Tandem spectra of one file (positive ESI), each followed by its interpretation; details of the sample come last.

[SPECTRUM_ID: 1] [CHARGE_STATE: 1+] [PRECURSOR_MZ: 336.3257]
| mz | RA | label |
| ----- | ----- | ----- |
| 81.0705 | 97 | C6H9+ |
| 83.0861 | 64 | C6H11+ |
| 93.0704 | 20 | C7H9+ |
| 95.0860 | 100 | C7H11+ |
| 97.1017 | 54 | C7H13+ |
| 107.0860 | 21 | C8H11+ |
| 109.1015 | 64 | C8H13+ |
| 121.1014 | 29 | C9H13+ |
| 123.1170 | 33 | C9H15+ |
| 133.1014 | 20 | C10H13+ |
| 135.1170 | 25 | C10H15+ |
| 301.2888 | 39 | C22H37+ |
| 319.2995 | 98 | C22H39O+ |
| 336.3260 | 63 | C22H42NO+ (precursor) |
//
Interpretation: Likely formula C22H41NO ([M+H]+, ion C22H42NO+). (p = 0.95). tR 12.7 min.

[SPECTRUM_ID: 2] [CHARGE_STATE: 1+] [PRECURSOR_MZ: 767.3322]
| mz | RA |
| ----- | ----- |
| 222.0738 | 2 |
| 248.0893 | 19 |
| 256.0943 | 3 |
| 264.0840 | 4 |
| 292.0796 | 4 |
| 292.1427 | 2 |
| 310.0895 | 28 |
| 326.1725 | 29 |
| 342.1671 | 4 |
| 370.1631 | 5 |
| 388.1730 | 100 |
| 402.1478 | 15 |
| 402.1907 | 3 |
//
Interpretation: No annotation. tR 13.3 min.

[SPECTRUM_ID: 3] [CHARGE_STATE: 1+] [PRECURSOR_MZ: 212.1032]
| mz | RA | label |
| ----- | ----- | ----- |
| 70.0659 | 3 |  |
| 83.0861 | 5 | C6H11+ |
| 86.0970 | 4 |  |
| 91.0547 | 10 | C7H7+ |
| 97.1015 | 5 | C7H13+ |
| 98.0606 | 4 |  |
| 114.0666 | 6 | C4H8N3O+ |
| 122.0715 | 5 | C6H8N3+ |
| 138.0663 | 7 | C6H8N3O+ |
| 166.0613 | 94 | C7H8N3O2+ |
| 166.0976 | 9 | C8H12N3O+ |
| 170.1905 | 12 |  |
| 194.0927 | 27 | C9H12N3O2+ |
| 212.1033 | 100 | C9H14N3O3+ (precursor) |
//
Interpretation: Likely formula C9H13N3O3 ([M+H]+, ion C9H14N3O3+). (p = 0.82). tR 13.4 min.

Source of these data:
MS platform: Q Exactive
Medium: SY
Extract: PBS
Run type: medium control
Study: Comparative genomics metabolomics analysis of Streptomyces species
